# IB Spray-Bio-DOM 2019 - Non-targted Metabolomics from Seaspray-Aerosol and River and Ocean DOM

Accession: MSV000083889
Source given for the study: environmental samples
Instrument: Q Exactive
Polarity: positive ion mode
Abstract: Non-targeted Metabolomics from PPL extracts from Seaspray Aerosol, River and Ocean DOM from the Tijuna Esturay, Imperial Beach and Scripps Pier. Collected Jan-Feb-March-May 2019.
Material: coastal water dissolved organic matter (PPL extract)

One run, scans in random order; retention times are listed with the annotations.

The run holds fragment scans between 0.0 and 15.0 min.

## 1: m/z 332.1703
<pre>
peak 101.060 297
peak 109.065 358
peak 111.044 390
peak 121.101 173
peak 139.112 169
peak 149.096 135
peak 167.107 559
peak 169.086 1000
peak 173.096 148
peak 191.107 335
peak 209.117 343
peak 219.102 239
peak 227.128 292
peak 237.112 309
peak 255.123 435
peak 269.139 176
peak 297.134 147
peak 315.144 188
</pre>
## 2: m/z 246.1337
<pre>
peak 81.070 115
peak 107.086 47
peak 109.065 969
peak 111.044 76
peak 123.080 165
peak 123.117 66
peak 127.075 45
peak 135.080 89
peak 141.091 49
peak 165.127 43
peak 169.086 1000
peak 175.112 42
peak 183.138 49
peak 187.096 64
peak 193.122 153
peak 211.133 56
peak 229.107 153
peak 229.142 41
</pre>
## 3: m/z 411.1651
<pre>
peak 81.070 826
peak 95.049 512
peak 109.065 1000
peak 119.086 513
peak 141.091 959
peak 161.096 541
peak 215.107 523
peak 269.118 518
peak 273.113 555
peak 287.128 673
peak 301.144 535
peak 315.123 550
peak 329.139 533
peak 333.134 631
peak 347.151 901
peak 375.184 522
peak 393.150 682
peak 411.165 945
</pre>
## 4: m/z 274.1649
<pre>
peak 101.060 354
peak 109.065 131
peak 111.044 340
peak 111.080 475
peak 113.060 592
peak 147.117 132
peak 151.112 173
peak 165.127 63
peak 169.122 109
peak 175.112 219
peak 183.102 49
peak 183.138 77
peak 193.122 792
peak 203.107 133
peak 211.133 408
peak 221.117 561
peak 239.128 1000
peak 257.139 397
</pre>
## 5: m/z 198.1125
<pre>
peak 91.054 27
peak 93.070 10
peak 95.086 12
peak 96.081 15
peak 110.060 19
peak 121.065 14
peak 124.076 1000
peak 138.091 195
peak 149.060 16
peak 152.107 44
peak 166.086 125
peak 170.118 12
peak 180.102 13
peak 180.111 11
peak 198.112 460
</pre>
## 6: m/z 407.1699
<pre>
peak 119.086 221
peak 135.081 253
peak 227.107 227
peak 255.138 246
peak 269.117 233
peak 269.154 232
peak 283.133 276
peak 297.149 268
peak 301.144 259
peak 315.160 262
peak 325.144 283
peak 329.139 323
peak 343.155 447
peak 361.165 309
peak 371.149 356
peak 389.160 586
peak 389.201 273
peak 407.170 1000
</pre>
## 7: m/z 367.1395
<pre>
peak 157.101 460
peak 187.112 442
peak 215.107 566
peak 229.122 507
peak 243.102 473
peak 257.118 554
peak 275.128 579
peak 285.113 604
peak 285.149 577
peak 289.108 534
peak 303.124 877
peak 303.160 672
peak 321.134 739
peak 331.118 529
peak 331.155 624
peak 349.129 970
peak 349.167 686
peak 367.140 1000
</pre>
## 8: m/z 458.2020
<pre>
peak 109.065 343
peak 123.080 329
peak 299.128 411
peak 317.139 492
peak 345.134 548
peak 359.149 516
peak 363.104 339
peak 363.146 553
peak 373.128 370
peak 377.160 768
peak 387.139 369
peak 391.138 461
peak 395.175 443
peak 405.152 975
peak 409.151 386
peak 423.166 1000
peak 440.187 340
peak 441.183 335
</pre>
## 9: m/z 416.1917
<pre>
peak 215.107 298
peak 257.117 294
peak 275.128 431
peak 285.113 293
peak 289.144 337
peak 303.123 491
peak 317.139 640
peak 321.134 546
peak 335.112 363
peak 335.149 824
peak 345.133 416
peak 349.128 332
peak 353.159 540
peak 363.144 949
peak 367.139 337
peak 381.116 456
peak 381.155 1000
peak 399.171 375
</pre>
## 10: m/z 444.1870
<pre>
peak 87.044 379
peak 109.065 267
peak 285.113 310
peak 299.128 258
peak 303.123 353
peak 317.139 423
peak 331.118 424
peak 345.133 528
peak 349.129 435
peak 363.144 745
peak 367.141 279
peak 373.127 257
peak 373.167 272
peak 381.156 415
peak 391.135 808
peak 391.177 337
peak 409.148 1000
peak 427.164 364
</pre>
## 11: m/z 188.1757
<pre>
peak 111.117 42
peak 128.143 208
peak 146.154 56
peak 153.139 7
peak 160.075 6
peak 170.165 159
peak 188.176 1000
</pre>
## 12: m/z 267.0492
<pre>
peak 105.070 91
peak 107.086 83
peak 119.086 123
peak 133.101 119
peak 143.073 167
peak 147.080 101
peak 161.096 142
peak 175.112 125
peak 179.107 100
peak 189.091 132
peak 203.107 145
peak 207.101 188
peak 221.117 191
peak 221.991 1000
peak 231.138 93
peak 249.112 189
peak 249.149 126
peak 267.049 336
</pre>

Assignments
1 (332.1703): Ion C15H26NO7+, likely [M+NH4]+ of C15H22O7; structure open. (p = 0.93). Observed at 5.5 min.
Fragment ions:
m/z 315.144 C15H23O7+
m/z 297.134 C15H21O6+
m/z 269.139 C14H21O5+
m/z 255.123 C13H19O5+
m/z 237.112 C13H17O4+
m/z 227.128 C12H19O4+
m/z 219.102 C13H15O3+
m/z 209.117 C12H17O3+
m/z 191.107 C12H15O2+
m/z 173.096 C12H13O+
m/z 169.086 C9H13O3+
m/z 167.107 C10H15O2+
m/z 149.096 C10H13O+
m/z 139.112 C9H15O+
m/z 121.101 C9H13+
m/z 111.044 C6H7O2+
m/z 109.065 C7H9O+
m/z 101.060 C5H9O2+
2 (246.1337): Ion C11H20NO5+, likely [M+NH4]+ of C11H16O5; structure open. (p = 0.99). Observed at 5.2 min.
Fragment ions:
m/z 229.107 C11H17O5+
m/z 187.096 C9H15O4+
m/z 169.086 C9H13O3+
m/z 141.091 C8H13O2+
m/z 135.080 C9H11O+
m/z 127.075 C7H11O2+
m/z 123.117 C9H15+
m/z 123.080 C8H11O+
m/z 111.044 C6H7O2+
m/z 109.065 C7H9O+
m/z 107.086 C8H11+
m/z 81.070 C6H9+
3 (411.1651): Ion C20H27O9+, likely [M+H]+ of C20H26O9; structure open. Observed at 5.9 min.
Fragment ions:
m/z 411.165 precursor
m/z 333.134 C18H21O6+
m/z 329.139 C19H21O5+
m/z 315.123 C18H19O5+
m/z 301.144 C18H21O4+
m/z 287.128 C17H19O4+
m/z 273.113 C16H17O4+
m/z 269.118 C17H17O3+
m/z 215.107 C14H15O2+
m/z 161.096 C11H13O+
m/z 141.091 C8H13O2+
m/z 119.086 C9H11+
m/z 109.065 C7H9O+
m/z 95.049 C6H7O+
m/z 81.070 C6H9+
4 (274.1649): Ion C13H24NO5+, likely [M+NH4]+ of C13H20O5; structure open. Observed at 5.0 min.
Candidates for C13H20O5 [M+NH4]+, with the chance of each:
CC1CC(C)(C2OC(=O)C(C)C(O)C2C)OC1=O (37%)
CC(=O)C1(C)CC2(O)CC(C)(C(C)=O)OC2(C)O1 (8%)
something else (55%)
Fragment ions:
m/z 257.139 C13H21O5+
m/z 239.128 C13H19O4+
m/z 221.117 C13H17O3+
m/z 211.133 C12H19O3+
m/z 203.107 C13H15O2+
m/z 193.122 C12H17O2+
m/z 183.138 C11H19O2+
m/z 183.102 C10H15O3+
m/z 175.112 C12H15O+
m/z 169.122 C10H17O2+
m/z 165.127 C11H17O+
m/z 151.112 C10H15O+
m/z 147.117 C11H15+
m/z 113.060 C6H9O2+
m/z 111.080 C7H11O+
m/z 111.044 C6H7O2+
m/z 109.065 C7H9O+
m/z 101.060 C5H9O2+
5 (198.1125): Ion C10H16NO3+, likely [M+H]+ of C10H15NO3; structure open. (p = 0.73). Observed at 5.0 min.
Fragment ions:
m/z 198.112 precursor
m/z 166.086 C9H12NO2+
m/z 152.107 C9H14NO+
m/z 138.091 C8H12NO+
m/z 124.076 C7H10NO+
6 (407.1699): Ion C21H27O8+, likely [M+H]+ of C21H26O8; structure open. Observed at 5.8 min.
Fragment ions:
m/z 407.170 precursor
m/z 389.160 C21H25O7+
m/z 371.149 C21H23O6+
m/z 361.165 C20H25O6+
m/z 343.155 C20H23O5+
m/z 329.139 C19H21O5+
m/z 325.144 C20H21O4+
m/z 315.160 C19H23O4+
m/z 301.144 C18H21O4+
m/z 297.149 C19H21O3+
m/z 283.133 C18H19O3+
m/z 269.154 C18H21O2+
m/z 269.117 C17H17O3+
m/z 255.138 C17H19O2+
m/z 227.107 C15H15O2+
m/z 135.081 C9H11O+
m/z 119.086 C9H11+
7 (367.1395): Ion C18H23O8+, likely [M+H]+ of C18H22O8; structure open. Observed at 5.0 min.
Fragment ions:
m/z 367.140 precursor
m/z 349.129 C18H21O7+
m/z 331.118 C18H19O6+
m/z 321.134 C17H21O6+
m/z 303.124 C17H19O5+
m/z 289.108 C16H17O5+
m/z 285.113 C17H17O4+
m/z 275.128 C16H19O4+
m/z 257.118 C16H17O3+
m/z 243.102 C15H15O3+
m/z 229.122 C15H17O2+
m/z 215.107 C14H15O2+
m/z 187.112 C13H15O+
m/z 157.101 C12H13+
8 (458.2020): Ion C21H32NO10+, likely [M+NH4]+ of C21H28O10; structure open. Observed at 5.4 min.
Fragment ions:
m/z 423.166 C21H27O9+
m/z 391.138 C20H23O8+
m/z 377.160 C20H25O7+
m/z 373.128 C20H21O7+
m/z 359.149 C20H23O6+
m/z 345.134 C19H21O6+
m/z 317.139 C18H21O5+
m/z 299.128 C18H19O4+
m/z 123.080 C8H11O+
m/z 109.065 C7H9O+
9 (416.1917): Ion C19H30NO9+, likely [M+NH4]+ of C19H26O9; structure open. (p = 0.95). Observed at 5.1 min.
Fragment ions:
m/z 381.155 C19H25O8+
m/z 367.139 C18H23O8+
m/z 363.144 C19H23O7+
m/z 353.159 C18H25O7+
m/z 349.128 C18H21O7+
m/z 345.133 C19H21O6+
m/z 335.149 C18H23O6+
m/z 335.112 C17H19O7+
m/z 321.134 C17H21O6+
m/z 317.139 C18H21O5+
m/z 303.123 C17H19O5+
m/z 289.144 C17H21O4+
m/z 285.113 C17H17O4+
m/z 275.128 C16H19O4+
m/z 257.117 C16H17O3+
m/z 215.107 C14H15O2+
10 (444.1870): Ion C20H30NO10+, likely [M+NH4]+ of C20H26O10; structure open. Observed at 4.8 min.
Fragment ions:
m/z 409.148 C20H25O9+
m/z 363.144 C19H23O7+
m/z 349.129 C18H21O7+
m/z 345.133 C19H21O6+
m/z 331.118 C18H19O6+
m/z 317.139 C18H21O5+
m/z 303.123 C17H19O5+
m/z 299.128 C18H19O4+
m/z 285.113 C17H17O4+
m/z 109.065 C7H9O+
m/z 87.044 C4H7O2+
11 (188.1757): Ion C9H22N3O+, likely [M+H]+ of C9H21N3O; structure open. Class: Organonitrogen compounds. Observed at 5.0 min.
Fragment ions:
m/z 188.176 precursor
m/z 170.165 C9H20N3+
m/z 146.154 C8H20NO+
m/z 128.143 C8H18N+
m/z 111.117 C8H15+
12 (267.0492): Ion C12H16BrN2+, likely [M+H]+ of C12H15BrN2; structure open. (p = 0.97). Observed at 5.4 min.
Fragment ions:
m/z 267.049 precursor
m/z 221.991 C10H9BrN+
m/z 143.073 C10H9N+•
m/z 133.101 C10H13+
m/z 119.086 C9H11+
m/z 107.086 C8H11+
m/z 105.070 C8H9+
